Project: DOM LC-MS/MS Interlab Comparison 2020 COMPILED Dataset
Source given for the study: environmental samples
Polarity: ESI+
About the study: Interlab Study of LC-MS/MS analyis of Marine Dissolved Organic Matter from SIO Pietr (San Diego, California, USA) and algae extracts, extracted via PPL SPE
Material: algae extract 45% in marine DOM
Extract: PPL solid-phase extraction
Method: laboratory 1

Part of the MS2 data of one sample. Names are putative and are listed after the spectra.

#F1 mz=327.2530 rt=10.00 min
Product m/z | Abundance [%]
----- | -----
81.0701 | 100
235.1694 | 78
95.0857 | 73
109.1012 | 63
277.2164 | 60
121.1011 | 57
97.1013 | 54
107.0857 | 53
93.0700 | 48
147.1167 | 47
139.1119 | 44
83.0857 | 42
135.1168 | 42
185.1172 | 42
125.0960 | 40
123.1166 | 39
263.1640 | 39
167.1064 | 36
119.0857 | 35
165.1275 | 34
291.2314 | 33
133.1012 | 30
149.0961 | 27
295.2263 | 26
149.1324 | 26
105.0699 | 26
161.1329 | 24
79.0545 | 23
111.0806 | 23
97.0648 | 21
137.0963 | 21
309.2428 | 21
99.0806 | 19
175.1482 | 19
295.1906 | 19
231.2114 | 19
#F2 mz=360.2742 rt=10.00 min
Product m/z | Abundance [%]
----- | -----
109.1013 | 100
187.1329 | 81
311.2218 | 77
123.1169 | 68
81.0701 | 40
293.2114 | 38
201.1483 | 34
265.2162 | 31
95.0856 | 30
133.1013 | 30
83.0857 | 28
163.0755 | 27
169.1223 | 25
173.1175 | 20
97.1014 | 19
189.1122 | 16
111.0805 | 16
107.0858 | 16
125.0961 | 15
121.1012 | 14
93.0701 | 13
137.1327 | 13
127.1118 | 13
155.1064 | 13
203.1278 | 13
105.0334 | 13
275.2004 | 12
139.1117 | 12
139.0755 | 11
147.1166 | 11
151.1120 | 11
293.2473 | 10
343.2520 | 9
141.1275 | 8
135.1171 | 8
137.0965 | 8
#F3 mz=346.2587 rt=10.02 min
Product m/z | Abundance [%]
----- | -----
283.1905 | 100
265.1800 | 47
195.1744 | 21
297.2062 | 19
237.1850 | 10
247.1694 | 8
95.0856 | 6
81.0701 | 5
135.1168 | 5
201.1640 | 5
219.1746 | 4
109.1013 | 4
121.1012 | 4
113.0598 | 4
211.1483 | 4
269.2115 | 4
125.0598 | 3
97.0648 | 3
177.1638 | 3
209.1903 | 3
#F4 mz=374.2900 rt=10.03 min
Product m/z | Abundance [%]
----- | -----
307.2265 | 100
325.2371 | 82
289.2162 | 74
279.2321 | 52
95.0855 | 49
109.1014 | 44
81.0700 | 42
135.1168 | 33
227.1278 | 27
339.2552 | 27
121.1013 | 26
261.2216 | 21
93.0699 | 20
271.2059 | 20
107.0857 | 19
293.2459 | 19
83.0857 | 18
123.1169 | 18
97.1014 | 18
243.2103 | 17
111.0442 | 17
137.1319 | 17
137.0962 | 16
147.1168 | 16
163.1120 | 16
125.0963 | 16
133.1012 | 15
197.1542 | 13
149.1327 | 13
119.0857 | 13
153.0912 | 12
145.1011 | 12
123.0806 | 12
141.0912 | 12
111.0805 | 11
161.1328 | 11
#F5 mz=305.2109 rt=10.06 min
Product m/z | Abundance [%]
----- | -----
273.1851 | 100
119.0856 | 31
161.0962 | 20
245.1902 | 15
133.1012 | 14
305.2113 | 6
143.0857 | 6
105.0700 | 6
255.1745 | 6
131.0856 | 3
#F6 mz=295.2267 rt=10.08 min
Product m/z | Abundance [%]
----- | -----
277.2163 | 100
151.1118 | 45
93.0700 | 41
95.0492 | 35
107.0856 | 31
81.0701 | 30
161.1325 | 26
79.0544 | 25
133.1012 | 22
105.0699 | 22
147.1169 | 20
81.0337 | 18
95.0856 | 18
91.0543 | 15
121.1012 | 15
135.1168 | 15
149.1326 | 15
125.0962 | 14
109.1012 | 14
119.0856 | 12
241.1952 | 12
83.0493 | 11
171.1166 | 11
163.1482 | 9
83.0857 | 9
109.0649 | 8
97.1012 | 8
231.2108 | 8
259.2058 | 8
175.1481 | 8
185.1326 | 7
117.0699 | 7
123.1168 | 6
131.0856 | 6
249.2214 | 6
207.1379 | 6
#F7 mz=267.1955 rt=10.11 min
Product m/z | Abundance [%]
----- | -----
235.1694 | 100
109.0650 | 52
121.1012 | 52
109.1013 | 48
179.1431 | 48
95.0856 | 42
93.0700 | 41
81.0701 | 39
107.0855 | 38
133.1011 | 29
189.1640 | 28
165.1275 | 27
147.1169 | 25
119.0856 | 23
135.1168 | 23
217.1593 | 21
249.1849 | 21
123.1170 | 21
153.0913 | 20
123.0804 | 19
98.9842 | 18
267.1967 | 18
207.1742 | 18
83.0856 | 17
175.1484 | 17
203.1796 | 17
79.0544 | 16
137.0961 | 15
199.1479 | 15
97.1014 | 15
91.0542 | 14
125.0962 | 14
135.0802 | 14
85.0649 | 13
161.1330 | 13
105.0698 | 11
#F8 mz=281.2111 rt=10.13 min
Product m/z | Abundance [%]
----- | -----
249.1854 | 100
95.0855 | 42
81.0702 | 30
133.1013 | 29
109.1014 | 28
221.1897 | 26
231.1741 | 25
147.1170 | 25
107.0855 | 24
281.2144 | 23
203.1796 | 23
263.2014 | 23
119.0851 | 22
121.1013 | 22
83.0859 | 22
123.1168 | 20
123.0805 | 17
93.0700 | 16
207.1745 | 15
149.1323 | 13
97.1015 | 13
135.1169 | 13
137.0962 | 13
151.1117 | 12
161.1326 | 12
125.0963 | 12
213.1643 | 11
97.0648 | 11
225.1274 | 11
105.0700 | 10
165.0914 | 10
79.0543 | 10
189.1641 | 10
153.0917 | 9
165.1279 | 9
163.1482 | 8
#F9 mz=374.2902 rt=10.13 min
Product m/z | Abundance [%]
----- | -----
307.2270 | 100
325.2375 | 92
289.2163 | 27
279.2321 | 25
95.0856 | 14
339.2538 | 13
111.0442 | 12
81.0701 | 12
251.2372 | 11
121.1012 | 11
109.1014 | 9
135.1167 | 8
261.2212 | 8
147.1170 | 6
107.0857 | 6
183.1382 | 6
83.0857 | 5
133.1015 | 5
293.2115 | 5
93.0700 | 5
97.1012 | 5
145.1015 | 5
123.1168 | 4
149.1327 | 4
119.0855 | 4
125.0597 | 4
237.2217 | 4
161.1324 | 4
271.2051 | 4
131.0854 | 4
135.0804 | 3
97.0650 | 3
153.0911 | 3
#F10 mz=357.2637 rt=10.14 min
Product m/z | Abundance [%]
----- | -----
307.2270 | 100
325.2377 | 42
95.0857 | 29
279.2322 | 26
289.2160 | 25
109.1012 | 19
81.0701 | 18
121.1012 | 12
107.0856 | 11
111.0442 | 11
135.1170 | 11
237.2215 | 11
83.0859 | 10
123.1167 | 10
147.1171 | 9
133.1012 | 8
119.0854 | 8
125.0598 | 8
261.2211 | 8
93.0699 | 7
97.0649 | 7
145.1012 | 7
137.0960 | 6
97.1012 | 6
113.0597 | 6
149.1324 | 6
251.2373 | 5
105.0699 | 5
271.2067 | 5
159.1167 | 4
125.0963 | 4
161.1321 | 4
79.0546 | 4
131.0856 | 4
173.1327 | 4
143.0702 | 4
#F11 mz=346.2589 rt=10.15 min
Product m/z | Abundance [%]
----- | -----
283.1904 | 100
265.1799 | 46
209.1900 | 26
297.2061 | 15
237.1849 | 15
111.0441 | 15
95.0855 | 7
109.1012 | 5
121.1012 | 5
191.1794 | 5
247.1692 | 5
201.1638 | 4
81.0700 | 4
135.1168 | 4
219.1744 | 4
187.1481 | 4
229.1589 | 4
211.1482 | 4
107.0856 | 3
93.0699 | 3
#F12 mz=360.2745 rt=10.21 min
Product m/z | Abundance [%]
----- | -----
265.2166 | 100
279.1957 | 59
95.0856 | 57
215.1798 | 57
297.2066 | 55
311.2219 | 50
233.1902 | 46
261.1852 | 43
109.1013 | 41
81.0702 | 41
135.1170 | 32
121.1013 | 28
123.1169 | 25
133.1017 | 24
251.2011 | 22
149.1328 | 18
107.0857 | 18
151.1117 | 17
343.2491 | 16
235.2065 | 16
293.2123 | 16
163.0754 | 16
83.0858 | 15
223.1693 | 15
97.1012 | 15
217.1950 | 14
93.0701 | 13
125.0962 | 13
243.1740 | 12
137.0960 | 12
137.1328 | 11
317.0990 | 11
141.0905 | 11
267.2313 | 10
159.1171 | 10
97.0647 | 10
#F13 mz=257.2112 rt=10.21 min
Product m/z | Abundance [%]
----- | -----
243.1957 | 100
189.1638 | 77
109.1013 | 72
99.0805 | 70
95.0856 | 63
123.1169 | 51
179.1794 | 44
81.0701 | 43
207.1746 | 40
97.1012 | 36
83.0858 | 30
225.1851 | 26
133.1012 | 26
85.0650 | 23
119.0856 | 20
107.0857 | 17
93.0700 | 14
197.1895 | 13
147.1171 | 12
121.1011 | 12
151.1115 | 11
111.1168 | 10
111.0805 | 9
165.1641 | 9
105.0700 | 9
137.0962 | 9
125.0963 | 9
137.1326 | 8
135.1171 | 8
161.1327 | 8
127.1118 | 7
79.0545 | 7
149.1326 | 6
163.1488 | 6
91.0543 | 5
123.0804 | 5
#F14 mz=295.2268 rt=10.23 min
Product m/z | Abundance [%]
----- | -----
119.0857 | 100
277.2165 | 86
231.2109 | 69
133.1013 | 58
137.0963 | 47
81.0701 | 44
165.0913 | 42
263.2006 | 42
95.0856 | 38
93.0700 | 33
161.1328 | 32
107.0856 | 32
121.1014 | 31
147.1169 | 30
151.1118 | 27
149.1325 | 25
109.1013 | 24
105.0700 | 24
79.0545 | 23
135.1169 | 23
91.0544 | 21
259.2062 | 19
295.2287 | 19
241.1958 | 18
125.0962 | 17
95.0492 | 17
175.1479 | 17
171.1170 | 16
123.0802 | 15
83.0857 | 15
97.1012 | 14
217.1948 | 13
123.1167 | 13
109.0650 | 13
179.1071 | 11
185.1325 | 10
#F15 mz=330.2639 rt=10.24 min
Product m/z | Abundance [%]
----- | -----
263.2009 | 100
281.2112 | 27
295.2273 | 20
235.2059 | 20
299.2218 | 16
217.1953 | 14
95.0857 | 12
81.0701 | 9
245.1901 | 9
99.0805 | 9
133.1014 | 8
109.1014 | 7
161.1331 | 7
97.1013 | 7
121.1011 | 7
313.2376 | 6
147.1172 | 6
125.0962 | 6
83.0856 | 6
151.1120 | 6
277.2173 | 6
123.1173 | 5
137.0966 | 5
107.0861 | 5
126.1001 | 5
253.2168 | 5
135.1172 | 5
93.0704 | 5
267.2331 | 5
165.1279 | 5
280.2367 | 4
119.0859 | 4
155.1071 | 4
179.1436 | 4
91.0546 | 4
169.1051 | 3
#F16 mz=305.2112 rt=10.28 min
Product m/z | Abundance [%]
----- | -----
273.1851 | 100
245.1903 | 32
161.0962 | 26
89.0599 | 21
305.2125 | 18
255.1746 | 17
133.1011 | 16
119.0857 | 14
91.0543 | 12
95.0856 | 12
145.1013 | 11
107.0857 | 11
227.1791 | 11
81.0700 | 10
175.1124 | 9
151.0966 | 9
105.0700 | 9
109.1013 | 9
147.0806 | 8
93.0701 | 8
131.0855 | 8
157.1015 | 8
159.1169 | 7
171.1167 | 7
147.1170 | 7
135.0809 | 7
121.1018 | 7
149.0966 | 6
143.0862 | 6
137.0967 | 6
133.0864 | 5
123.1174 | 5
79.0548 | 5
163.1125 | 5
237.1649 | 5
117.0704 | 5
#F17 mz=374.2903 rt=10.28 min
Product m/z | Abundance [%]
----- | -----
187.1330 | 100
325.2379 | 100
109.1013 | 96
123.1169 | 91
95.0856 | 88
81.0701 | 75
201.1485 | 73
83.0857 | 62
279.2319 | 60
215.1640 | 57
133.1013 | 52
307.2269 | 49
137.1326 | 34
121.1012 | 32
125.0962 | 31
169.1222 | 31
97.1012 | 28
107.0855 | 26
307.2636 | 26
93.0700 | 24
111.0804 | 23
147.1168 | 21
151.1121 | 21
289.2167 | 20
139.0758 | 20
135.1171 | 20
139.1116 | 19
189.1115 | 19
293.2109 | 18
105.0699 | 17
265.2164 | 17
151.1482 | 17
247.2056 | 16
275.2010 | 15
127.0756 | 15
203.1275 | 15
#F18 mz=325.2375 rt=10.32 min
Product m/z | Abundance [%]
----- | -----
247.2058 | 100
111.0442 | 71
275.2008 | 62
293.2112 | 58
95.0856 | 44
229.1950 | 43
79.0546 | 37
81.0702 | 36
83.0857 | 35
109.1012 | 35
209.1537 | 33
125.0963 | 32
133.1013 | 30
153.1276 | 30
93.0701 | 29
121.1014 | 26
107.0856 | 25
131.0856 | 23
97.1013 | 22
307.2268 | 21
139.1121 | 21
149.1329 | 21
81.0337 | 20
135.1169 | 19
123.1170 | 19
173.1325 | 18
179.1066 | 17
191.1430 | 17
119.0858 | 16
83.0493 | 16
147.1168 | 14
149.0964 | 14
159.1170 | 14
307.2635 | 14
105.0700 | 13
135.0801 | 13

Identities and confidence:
F1 (327.2530): Likely formula C19H34O4 ([M+H]+, ion C19H35O4+).
Peaks:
  79.0545 = C6H7+
  81.0701 = C6H9+
  83.0857 = C6H11+
  93.0700 = C7H9+
  95.0857 = C7H11+
  97.0648 = C6H9O+
  97.1013 = C7H13+
  99.0806 = C6H11O+
  105.0699 = C8H9+
  107.0857 = C8H11+
  109.1012 = C8H13+
  111.0806 = C7H11O+
  119.0857 = C9H11+
  123.1166 = C9H15+
  125.0960 = C8H13O+
  133.1012 = C10H13+
  135.1168 = C10H15+
  137.0963 = C9H13O+
  139.1119 = C9H15O+
  147.1167 = C11H15+
  149.0961 = C10H13O+
  149.1324 = C11H17+
  161.1329 = C12H17+
  165.1275 = C11H17O+
  167.1064 = C10H15O2+
  175.1482 = C13H19+
  185.1172 = C10H17O3+
  231.2114 = C17H27+ (C2H8O4 lost)
  277.2164 = C18H29O2+ (CH6O2 lost)
  291.2314 = C19H31O2+ (2 H2O lost)
  295.2263 = C18H31O3+ (CH4O lost)
  309.2428 = C19H33O3+ (H2O lost)
F2 (360.2742): Ion formula C19H38NO5+; adduct and structure open.
Peaks:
  81.0701 = C6H9+
  83.0857 = C6H11+
  93.0701 = C7H9+
  95.0856 = C7H11+
  97.1014 = C7H13+
  105.0334 = C7H5O+
  107.0858 = C8H11+
  109.1013 = C8H13+
  111.0805 = C7H11O+
  123.1169 = C9H15+
  125.0961 = C8H13O+
  127.1118 = C8H15O+
  133.1013 = C10H13+
  135.1171 = C10H15+
  137.0965 = C9H13O+
  137.1327 = C10H17+
  139.0755 = C8H11O2+
  139.1117 = C9H15O+
  141.1275 = C9H17O+
  147.1166 = C11H15+
  151.1120 = C10H15O+
  155.1064 = C9H15O2+
  163.0755 = C10H11O2+
  169.1223 = C10H17O2+
  173.1175 = C9H17O3+
  187.1329 = C10H19O3+
  189.1122 = C9H17O4+
  201.1483 = C11H21O3+
  203.1278 = C10H19O4+
  265.2162 = C17H29O2+ (C2H9NO3 lost)
  275.2004 = C18H27O2+ (CH11NO3 lost)
  293.2114 = C18H29O3+ (CH9NO2 lost)
  311.2218 = C18H31O4+ (CH7NO lost)
F3 (346.2587): Likely formula C18H32O5 ([M+NH4]+, ion C18H36NO5+).
Peaks:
  81.0701 = C6H9+
  95.0856 = C7H11+
  109.1013 = C8H13+
  135.1168 = C10H15+
  195.1744 = C13H23O+
  201.1640 = C15H21+
  219.1746 = C15H23O+
  237.1850 = C15H25O2+
  247.1694 = C16H23O2+ (C2H13NO3 lost)
  265.1800 = C16H25O3+ (C2H11NO2 lost)
  283.1905 = C16H27O4+ (C2H9NO lost)
  297.2062 = C17H29O4+ (CH7NO lost)
F4 (374.2900): Likely formula C20H36O5 ([M+NH4]+, ion C20H40NO5+). Estimated probability 0.97.
Peaks:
  81.0700 = C6H9+
  83.0857 = C6H11+
  93.0699 = C7H9+
  95.0855 = C7H11+
  97.1014 = C7H13+
  107.0857 = C8H11+
  109.1014 = C8H13+
  111.0442 = C6H7O2+
  111.0805 = C7H11O+
  119.0857 = C9H11+
  123.0806 = C8H11O+
  123.1169 = C9H15+
  125.0963 = C8H13O+
  133.1012 = C10H13+
  135.1168 = C10H15+
  137.0962 = C9H13O+
  137.1319 = C10H17+
  141.0912 = C8H13O2+
  145.1011 = C11H13+
  147.1168 = C11H15+
  149.1327 = C11H17+
  153.0912 = C9H13O2+
  161.1328 = C12H17+
  163.1120 = C11H15O+
  197.1542 = C12H21O2+
  243.2103 = C18H27+
  261.2216 = C18H29O+
  271.2059 = C19H27O+
  279.2321 = C18H31O2+ (C2H9NO3 lost)
  289.2162 = C19H29O2+ (CH11NO3 lost)
  307.2265 = C19H31O3+ (CH9NO2 lost)
  325.2371 = C19H33O4+ (CH7NO lost)
F5 (305.2109): Ion formula C19H29O3+; adduct and structure open.
Peaks:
  105.0700 = C8H9+
  119.0856 = C9H11+
  133.1012 = C10H13+
  143.0857 = C11H11+
  161.0962 = C11H13O+
  245.1902 = C17H25O+ (C2H4O2 lost)
  255.1745 = C18H23O+ (CH6O2 lost)
  273.1851 = C18H25O2+ (CH4O lost)
  305.2113 = C19H29O3+ precursor
F6 (295.2267): Ion formula C18H31O3+; adduct and structure open. Class: Fatty Acyls.
Peaks:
  79.0544 = C6H7+
  81.0337 = C5H5O+
  81.0701 = C6H9+
  83.0493 = C5H7O+
  83.0857 = C6H11+
  91.0543 = C7H7+
  93.0700 = C7H9+
  95.0492 = C6H7O+
  95.0856 = C7H11+
  97.1012 = C7H13+
  105.0699 = C8H9+
  107.0856 = C8H11+
  109.0649 = C7H9O+
  109.1012 = C8H13+
  117.0699 = C9H9+
  119.0856 = C9H11+
  123.1168 = C9H15+
  125.0962 = C8H13O+
  131.0856 = C10H11+
  133.1012 = C10H13+
  135.1168 = C10H15+
  147.1169 = C11H15+
  149.1326 = C11H17+
  151.1118 = C10H15O+
  161.1325 = C12H17+
  163.1482 = C12H19+
  175.1481 = C13H19+
  207.1379 = C13H19O2+ (C5H12O lost)
  231.2108 = C17H27+ (CH2O2 + H2O lost)
  241.1952 = C18H25+ (3 H2O lost)
  249.2214 = C17H29O+ (CH2O2 lost)
  259.2058 = C18H27O+ (2 H2O lost)
  277.2163 = C18H29O2+ (H2O lost)
F7 (267.1955): Ion formula C16H27O3+; adduct and structure open. May be an in-source fragment. Estimated probability 0.99.
Peaks:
  79.0544 = C6H7+
  81.0701 = C6H9+
  83.0856 = C6H11+
  85.0649 = C5H9O+
  91.0542 = C7H7+
  93.0700 = C7H9+
  95.0856 = C7H11+
  97.1014 = C7H13+
  105.0698 = C8H9+
  107.0855 = C8H11+
  109.0650 = C7H9O+
  109.1013 = C8H13+
  119.0856 = C9H11+
  123.0804 = C8H11O+
  123.1170 = C9H15+
  125.0962 = C8H13O+
  133.1011 = C10H13+
  135.0802 = C9H11O+
  135.1168 = C10H15+
  137.0961 = C9H13O+
  147.1169 = C11H15+
  153.0913 = C9H13O2+
  161.1330 = C12H17+
  165.1275 = C11H17O+
  175.1484 = C13H19+ (C3H8O3 lost)
  179.1431 = C12H19O+ (C4H8O2 lost)
  189.1640 = C14H21+ (C2H6O3 lost)
  199.1479 = C15H19+ (CH8O3 lost)
  203.1796 = C15H23+ (CH2O2 + H2O lost)
  207.1742 = C14H23O+ (C2H4O2 lost)
  217.1593 = C15H21O+ (CH6O2 lost)
  235.1694 = C15H23O2+ (CH4O lost)
  249.1849 = C16H25O2+ (H2O lost)
  267.1967 = C16H27O3+ precursor
F8 (281.2111): Ion formula C17H29O3+; adduct and structure open.
Peaks:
  79.0543 = C6H7+
  81.0702 = C6H9+
  83.0859 = C6H11+
  93.0700 = C7H9+
  95.0855 = C7H11+
  97.0648 = C6H9O+
  97.1015 = C7H13+
  105.0700 = C8H9+
  107.0855 = C8H11+
  109.1014 = C8H13+
  119.0851 = C9H11+
  123.0805 = C8H11O+
  123.1168 = C9H15+
  125.0963 = C8H13O+
  133.1013 = C10H13+
  135.1169 = C10H15+
  137.0962 = C9H13O+
  147.1170 = C11H15+
  149.1323 = C11H17+
  151.1117 = C10H15O+
  153.0917 = C9H13O2+
  161.1326 = C12H17+
  163.1482 = C12H19+
  165.0914 = C10H13O2+
  165.1279 = C11H17O+
  189.1641 = C14H21+ (C3H8O3 lost)
  203.1796 = C15H23+ (C2H6O3 lost)
  207.1745 = C14H23O+ (C3H6O2 lost)
  213.1643 = C16H21+ (CH8O3 lost)
  221.1897 = C15H25O+ (C2H4O2 lost)
  231.1741 = C16H23O+ (CH6O2 lost)
  249.1854 = C16H25O2+ (CH4O lost)
  263.2014 = C17H27O2+ (H2O lost)
  281.2144 = C17H29O3+ precursor
F9 (374.2902): Ion formula C20H40NO5+; adduct and structure open. Estimated probability 1.00.
Peaks:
  81.0701 = C6H9+
  83.0857 = C6H11+
  93.0700 = C7H9+
  95.0856 = C7H11+
  97.1012 = C7H13+
  107.0857 = C8H11+
  109.1014 = C8H13+
  111.0442 = C6H7O2+
  119.0855 = C9H11+
  123.1168 = C9H15+
  125.0597 = C7H9O2+
  133.1015 = C10H13+
  135.1167 = C10H15+
  145.1015 = C11H13+
  147.1170 = C11H15+
  149.1327 = C11H17+
  161.1324 = C12H17+
  183.1382 = C11H19O2+
  237.2217 = C16H29O+
  251.2372 = C17H31O+
  261.2212 = C18H29O+
  271.2051 = C19H27O+
  279.2321 = C18H31O2+ (C2H9NO3 lost)
  289.2163 = C19H29O2+ (CH11NO3 lost)
  293.2115 = C18H29O3+ (C2H11NO2 lost)
  307.2270 = C19H31O3+ (CH9NO2 lost)
  325.2375 = C19H33O4+ (CH7NO lost)
  339.2538 = C20H35O4+ (H2O + NH3 lost)
F10 (357.2637): Likely formula C20H36O5 ([M+H]+, ion C20H37O5+).
Peaks:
  81.0701 = C6H9+
  83.0859 = C6H11+
  93.0699 = C7H9+
  95.0857 = C7H11+
  97.0649 = C6H9O+
  97.1012 = C7H13+
  105.0699 = C8H9+
  107.0856 = C8H11+
  109.1012 = C8H13+
  111.0442 = C6H7O2+
  113.0597 = C6H9O2+
  119.0854 = C9H11+
  123.1167 = C9H15+
  125.0598 = C7H9O2+
  125.0963 = C8H13O+
  133.1012 = C10H13+
  135.1170 = C10H15+
  137.0960 = C9H13O+
  145.1012 = C11H13+
  147.1171 = C11H15+
  149.1324 = C11H17+
  159.1167 = C12H15+
  161.1321 = C12H17+
  237.2215 = C16H29O+
  251.2373 = C17H31O+
  261.2211 = C18H29O+ (C2H8O4 lost)
  271.2067 = C19H27O+ (CH10O4 lost)
  279.2322 = C18H31O2+ (C2H6O3 lost)
  289.2160 = C19H29O2+ (CH8O3 lost)
  307.2270 = C19H31O3+ (CH6O2 lost)
  325.2377 = C19H33O4+ (CH4O lost)
F11 (346.2589): Likely formula C18H32O5 ([M+NH4]+, ion C18H36NO5+). Estimated probability 0.99.
Peaks:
  81.0700 = C6H9+
  95.0855 = C7H11+
  109.1012 = C8H13+
  111.0441 = C6H7O2+
  135.1168 = C10H15+
  201.1638 = C15H21+
  209.1900 = C14H25O+
  237.1849 = C15H25O2+
  247.1692 = C16H23O2+ (C2H13NO3 lost)
  265.1799 = C16H25O3+ (C2H11NO2 lost)
  283.1904 = C16H27O4+ (C2H9NO lost)
  297.2061 = C17H29O4+ (CH7NO lost)
F12 (360.2745): Ion formula C19H38NO5+; adduct and structure open. Estimated probability 0.99.
Peaks:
  81.0702 = C6H9+
  83.0858 = C6H11+
  93.0701 = C7H9+
  95.0856 = C7H11+
  97.0647 = C6H9O+
  97.1012 = C7H13+
  107.0857 = C8H11+
  109.1013 = C8H13+
  123.1169 = C9H15+
  125.0962 = C8H13O+
  133.1017 = C10H13+
  135.1170 = C10H15+
  137.0960 = C9H13O+
  137.1328 = C10H17+
  141.0905 = C8H13O2+
  149.1328 = C11H17+
  151.1117 = C10H15O+
  159.1171 = C12H15+
  163.0754 = C10H11O2+
  215.1798 = C16H23+
  217.1950 = C16H25+
  233.1902 = C16H25O+
  235.2065 = C16H27O+
  243.1740 = C17H23O+
  251.2011 = C16H27O2+
  261.1852 = C17H25O2+ (C2H13NO3 lost)
  265.2166 = C17H29O2+ (C2H9NO3 lost)
  267.2313 = C17H31O2+ (C2H7NO3 lost)
  279.1957 = C17H27O3+ (C2H11NO2 lost)
  293.2123 = C18H29O3+ (CH9NO2 lost)
  297.2066 = C17H29O4+ (C2H9NO lost)
  311.2219 = C18H31O4+ (CH7NO lost)
  343.2491 = C19H35O5+ (NH3 lost)
F13 (257.2112): Ion formula C15H29O3+; adduct and structure open. Estimated probability 1.00.
Peaks:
  79.0545 = C6H7+
  81.0701 = C6H9+
  83.0858 = C6H11+
  85.0650 = C5H9O+
  91.0543 = C7H7+
  93.0700 = C7H9+
  95.0856 = C7H11+
  97.1012 = C7H13+
  99.0805 = C6H11O+
  105.0700 = C8H9+
  107.0857 = C8H11+
  109.1013 = C8H13+
  111.0805 = C7H11O+
  111.1168 = C8H15+
  119.0856 = C9H11+
  123.0804 = C8H11O+
  123.1169 = C9H15+
  125.0963 = C8H13O+
  127.1118 = C8H15O+
  133.1012 = C10H13+
  135.1171 = C10H15+
  137.0962 = C9H13O+
  137.1326 = C10H17+
  161.1327 = C12H17+ (C3H12O3 lost)
  163.1488 = C12H19+ (C3H10O3 lost)
  165.1641 = C12H21+ (C3H8O3 lost)
  179.1794 = C13H23+ (C2H6O3 lost)
  189.1638 = C14H21+ (CH8O3 lost)
  197.1895 = C13H25O+ (C2H4O2 lost)
  207.1746 = C14H23O+ (CH6O2 lost)
  225.1851 = C14H25O2+ (CH4O lost)
  243.1957 = C14H27O3+ (CH2 lost)
F14 (295.2268): Ion formula C18H31O3+; adduct and structure open. Estimated probability 1.00.
Peaks:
  79.0545 = C6H7+
  81.0701 = C6H9+
  83.0857 = C6H11+
  91.0544 = C7H7+
  93.0700 = C7H9+
  95.0492 = C6H7O+
  95.0856 = C7H11+
  97.1012 = C7H13+
  105.0700 = C8H9+
  107.0856 = C8H11+
  109.0650 = C7H9O+
  109.1013 = C8H13+
  119.0857 = C9H11+
  123.0802 = C8H11O+
  123.1167 = C9H15+
  125.0962 = C8H13O+
  133.1013 = C10H13+
  135.1169 = C10H15+
  137.0963 = C9H13O+
  147.1169 = C11H15+
  149.1325 = C11H17+
  151.1118 = C10H15O+
  161.1328 = C12H17+
  165.0913 = C10H13O2+
  175.1479 = C13H19+
  179.1071 = C11H15O2+
  217.1948 = C16H25+ (C2H6O3 lost)
  231.2109 = C17H27+ (CH2O2 + H2O lost)
  241.1958 = C18H25+ (3 H2O lost)
  259.2062 = C18H27O+ (2 H2O lost)
  263.2006 = C17H27O2+ (CH4O lost)
  277.2165 = C18H29O2+ (H2O lost)
  295.2287 = C18H31O3+ precursor
F15 (330.2639): Likely formula C18H32O4 ([M+NH4]+, ion C18H36NO4+).
Peaks:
  81.0701 = C6H9+
  83.0856 = C6H11+
  93.0704 = C7H9+
  95.0857 = C7H11+
  97.1013 = C7H13+
  99.0805 = C6H11O+
  107.0861 = C8H11+
  109.1014 = C8H13+
  119.0859 = C9H11+
  123.1173 = C9H15+
  125.0962 = C8H13O+
  133.1014 = C10H13+
  135.1172 = C10H15+
  137.0966 = C9H13O+
  147.1172 = C11H15+
  151.1120 = C10H15O+
  155.1071 = C9H15O2+
  161.1331 = C12H17+
  165.1279 = C11H17O+
  217.1953 = C16H25+
  235.2059 = C16H27O+ (C2H9NO3 lost)
  245.1901 = C17H25O+ (CH11NO3 lost)
  253.2168 = C16H29O2+ (C2H7NO2 lost)
  263.2009 = C17H27O2+ (CH9NO2 lost)
  267.2331 = C17H31O2+ (CH5NO2 lost)
  277.2173 = C18H29O2+ (2 H2O + NH3 lost)
  281.2112 = C17H29O3+ (CH7NO lost)
  295.2273 = C18H31O3+ (H2O + NH3 lost)
  299.2218 = C17H31O4+ (CH5N lost)
  313.2376 = C18H33O4+ (NH3 lost)
F16 (305.2112): Ion formula C19H29O3+; adduct and structure open. Estimated probability 1.00.
Structure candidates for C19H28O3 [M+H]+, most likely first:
  CCC=CC=C1C(=O)C=CC1CCCCCCCC(=O)OC 0.21
  none of these 0.79
Peaks:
  79.0548 = C6H7+
  81.0700 = C6H9+
  91.0543 = C7H7+
  93.0701 = C7H9+
  95.0856 = C7H11+
  105.0700 = C8H9+
  107.0857 = C8H11+
  109.1013 = C8H13+
  117.0704 = C9H9+
  119.0857 = C9H11+
  123.1174 = C9H15+
  131.0855 = C10H11+
  133.1011 = C10H13+
  135.0809 = C9H11O+
  137.0967 = C9H13O+
  143.0862 = C11H11+
  145.1013 = C11H13+
  147.0806 = C10H11O+
  147.1170 = C11H15+
  149.0966 = C10H13O+
  157.1015 = C12H13+
  159.1169 = C12H15+
  161.0962 = C11H13O+
  163.1125 = C11H15O+
  171.1167 = C13H15+
  175.1124 = C12H15O+
  227.1791 = C17H23+ (C2H6O3 lost)
  237.1649 = C18H21+ (CH8O3 lost)
  245.1903 = C17H25O+ (C2H4O2 lost)
  255.1746 = C18H23O+ (CH6O2 lost)
  273.1851 = C18H25O2+ (CH4O lost)
  305.2125 = C19H29O3+ precursor
F17 (374.2903): Ion formula C20H40NO5+; adduct and structure open. Estimated probability 1.00.
Peaks:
  81.0701 = C6H9+
  83.0857 = C6H11+
  93.0700 = C7H9+
  95.0856 = C7H11+
  97.1012 = C7H13+
  105.0699 = C8H9+
  107.0855 = C8H11+
  109.1013 = C8H13+
  111.0804 = C7H11O+
  123.1169 = C9H15+
  125.0962 = C8H13O+
  127.0756 = C7H11O2+
  133.1013 = C10H13+
  135.1171 = C10H15+
  137.1326 = C10H17+
  139.0758 = C8H11O2+
  139.1116 = C9H15O+
  147.1168 = C11H15+
  151.1121 = C10H15O+
  151.1482 = C11H19+
  169.1222 = C10H17O2+
  187.1330 = C10H19O3+
  189.1115 = C9H17O4+
  201.1485 = C11H21O3+
  203.1275 = C10H19O4+
  215.1640 = C12H23O3+
  247.2056 = C17H27O+
  265.2164 = C17H29O2+
  275.2010 = C18H27O2+ (C2H13NO3 lost)
  279.2319 = C18H31O2+ (C2H9NO3 lost)
  289.2167 = C19H29O2+ (CH11NO3 lost)
  293.2109 = C18H29O3+ (C2H11NO2 lost)
  307.2269 = C19H31O3+ (CH9NO2 lost)
  325.2379 = C19H33O4+ (CH7NO lost)
F18 (325.2375): Ion formula C19H33O4+; adduct and structure open.
Peaks:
  79.0546 = C6H7+
  81.0337 = C5H5O+
  81.0702 = C6H9+
  83.0493 = C5H7O+
  83.0857 = C6H11+
  93.0701 = C7H9+
  95.0856 = C7H11+
  97.1013 = C7H13+
  105.0700 = C8H9+
  107.0856 = C8H11+
  109.1012 = C8H13+
  111.0442 = C6H7O2+
  119.0858 = C9H11+
  123.1170 = C9H15+
  125.0963 = C8H13O+
  131.0856 = C10H11+
  133.1013 = C10H13+
  135.0801 = C9H11O+
  135.1169 = C10H15+
  139.1121 = C9H15O+
  147.1168 = C11H15+
  149.0964 = C10H13O+
  149.1329 = C11H17+
  153.1276 = C10H17O+
  159.1170 = C12H15+
  173.1325 = C13H17+
  179.1066 = C11H15O2+
  191.1430 = C13H19O+
  209.1537 = C13H21O2+
  229.1950 = C17H25+ (C2H8O4 lost)
  247.2058 = C17H27O+ (C2H6O3 lost)
  275.2008 = C18H27O2+ (CH6O2 lost)
  293.2112 = C18H29O3+ (CH4O lost)
  307.2268 = C19H31O3+ (H2O lost)
